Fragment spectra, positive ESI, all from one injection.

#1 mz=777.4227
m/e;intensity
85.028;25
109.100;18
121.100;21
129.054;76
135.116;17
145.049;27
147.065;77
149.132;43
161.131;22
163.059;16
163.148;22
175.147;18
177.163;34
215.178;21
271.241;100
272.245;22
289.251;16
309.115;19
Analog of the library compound (CC1OC(OC2C(CO)OC(OC3CCC4(C)C5CCC(C)(C(CO)OC6OC(CO)C(O)C(O)C6O)CC5=CCC4C3(C)C)C(O)C2O)C(O)C(O)C1O); mass difference -15.9949, -O. So [M+H]+ of C38H64O16. Treat the relationship as a lead only. Retention 4.7 min.
Peak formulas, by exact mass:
- 85.028: C4H5O2+
- 109.100: C8H13+
- 121.100: C9H13+
- 129.054: C6H9O3+
- 135.116: C10H15+
- 145.049: C6H9O4+
- 147.065: C6H11O4+
- 149.132: C11H17+
- 161.131: C12H17+
- 163.059: C6H11O5+
- 163.148: C12H19+
- 175.147: C13H19+
- 271.241: C20H31+
- 289.251: C20H33O+

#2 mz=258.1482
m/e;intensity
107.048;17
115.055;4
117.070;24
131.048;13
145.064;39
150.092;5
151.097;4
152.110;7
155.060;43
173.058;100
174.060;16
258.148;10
Composition C16H20NO2+; not identified further. Retention 5.2 min.
Peak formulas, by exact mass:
- 107.048: C7H7O+
- 115.055: C9H7+
- 117.070: C9H9+
- 145.064: C10H9O+
- 150.092: C9H12NO+
- 173.058: C11H9O2+ (C5H11N lost)
- 258.148: C16H20NO2+ precursor

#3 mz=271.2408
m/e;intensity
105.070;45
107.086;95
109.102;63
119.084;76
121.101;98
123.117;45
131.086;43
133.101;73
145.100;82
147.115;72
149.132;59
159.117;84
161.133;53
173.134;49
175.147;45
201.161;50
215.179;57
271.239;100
Composition C20H31+; not identified further. Retention 5.0 min.
Peak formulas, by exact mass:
- 105.070: C8H9+
- 107.086: C8H11+
- 109.102: C8H13+
- 121.101: C9H13+
- 123.117: C9H15+
- 131.086: C10H11+
- 133.101: C10H13+
- 145.100: C11H13+
- 149.132: C11H17+
- 159.117: C12H15+
- 161.133: C12H17+
- 175.147: C13H19+ (C7H12 lost)
- 215.179: C16H23+ (C4H8 lost)
- 271.239: C20H31+ precursor

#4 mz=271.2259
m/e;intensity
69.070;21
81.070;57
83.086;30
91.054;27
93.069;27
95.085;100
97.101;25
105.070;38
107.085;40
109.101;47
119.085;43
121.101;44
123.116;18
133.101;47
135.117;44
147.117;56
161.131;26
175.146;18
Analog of FA 18:2;O; mass difference -26.0157, -C2H2. Likely C16H30O3, observed as [M+H]+. Likely change: C2H2 fewer. The link is tentative. Retention 5.3 min.
Peak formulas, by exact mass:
- 69.070: C5H9+
- 81.070: C6H9+
- 83.086: C6H11+
- 91.054: C7H7+
- 93.069: C7H9+
- 95.085: C7H11+
- 97.101: C7H13+
- 105.070: C8H9+
- 107.085: C8H11+
- 109.101: C8H13+
- 119.085: C9H11+
- 121.101: C9H13+
- 123.116: C9H15+
- 133.101: C10H13+
- 135.117: C10H15+
- 147.117: C11H15+

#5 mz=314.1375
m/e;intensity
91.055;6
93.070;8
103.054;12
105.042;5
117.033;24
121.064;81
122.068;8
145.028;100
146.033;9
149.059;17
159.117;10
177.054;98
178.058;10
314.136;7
Putatively feruloyltyramine (C18H19NO4, [M+H]+): COc1cc(C=CC(=O)NCCc2ccc(O)cc2)ccc1O. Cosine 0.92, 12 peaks. Retention 4.5 min.
Peak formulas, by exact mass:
- 93.070: C7H9+
- 103.054: C8H7+
- 117.033: C8H5O+
- 121.064: C8H9O+ (*CCc1ccc(O)cc1)
- 145.028: C9H5O2+
- 149.059: C9H9O2+ (*C=Cc1ccc(O)c(OC)c1)
- 177.054: C10H9O3+ feruloyl acylium
- 314.136: C18H20NO4+ precursor

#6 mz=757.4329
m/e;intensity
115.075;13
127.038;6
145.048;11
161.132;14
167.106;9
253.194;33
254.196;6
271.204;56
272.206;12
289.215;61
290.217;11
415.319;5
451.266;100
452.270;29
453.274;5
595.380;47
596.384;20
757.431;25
Composition C39H65O14+; not identified further. Class: Steroids and steroid derivatives. Retention 4.2 min.
Peak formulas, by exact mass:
- 115.075: C6H11O2+
- 127.038: C6H7O3+
- 145.048: C6H9O4+
- 161.132: C12H17+
- 167.106: C10H15O2+
- 253.194: C19H25+
- 271.204: C19H27O+
- 289.215: C19H29O2+
- 415.319: C27H43O3+
- 451.266: C25H39O7+
- 595.380: C33H55O9+
- 757.431: C39H65O14+ precursor

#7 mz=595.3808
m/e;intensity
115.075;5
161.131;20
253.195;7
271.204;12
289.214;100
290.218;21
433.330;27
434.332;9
C33H55O9+; most likely C33H54O9 as [M+H]+. No structure assigned. Class: Steroids and steroid derivatives. Retention 4.7 min.
Peak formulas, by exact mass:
- 115.075: C6H11O2+
- 161.131: C12H17+
- 253.195: C19H25+
- 271.204: C19H27O+
- 289.214: C19H29O2+
- 433.330: C27H45O4+

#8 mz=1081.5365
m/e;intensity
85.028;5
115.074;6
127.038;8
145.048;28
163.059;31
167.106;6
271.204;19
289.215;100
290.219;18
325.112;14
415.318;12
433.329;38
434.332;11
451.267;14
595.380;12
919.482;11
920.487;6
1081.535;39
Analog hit: Tomatoside A | CC(CCC1(O)OC2CC3C4CCC5CC(OC6OC(CO)C(OC7OC(CO)C(O)C(O)C7OC7OC(CO)C(O)C(O)C7O)C(O)C6O)CCC5(C)C4CCC3(C)C2C1C)COC1OC(CO)C(O)C(O)C1O | [M+H-H2O]+ | delta +15.9949 | +O. That gives C51H85O24+. The scaffold is a hypothesis. Retention 4.2 min.
Peak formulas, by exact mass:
- 115.074: C6H11O2+
- 145.048: C6H9O4+
- 163.059: C6H11O5+
- 167.106: C10H15O2+
- 271.204: C19H27O+
- 289.215: C19H29O2+
- 325.112: C12H21O10+
- 415.318: C27H43O3+
- 433.329: C27H45O4+
- 595.380: C33H55O9+
- 1081.535: C51H85O24+ precursor

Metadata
Source given for the study: food metagenome
MS platform: maXis
Material: Hot_pepper_sauce
Setting: solid material, frozen
Method: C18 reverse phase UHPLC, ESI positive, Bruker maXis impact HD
Extract: ethanol-water (19:1)
Food category: food_source_plant
Data set: GFOP - Food - Beverage - Data set 1
MassIVE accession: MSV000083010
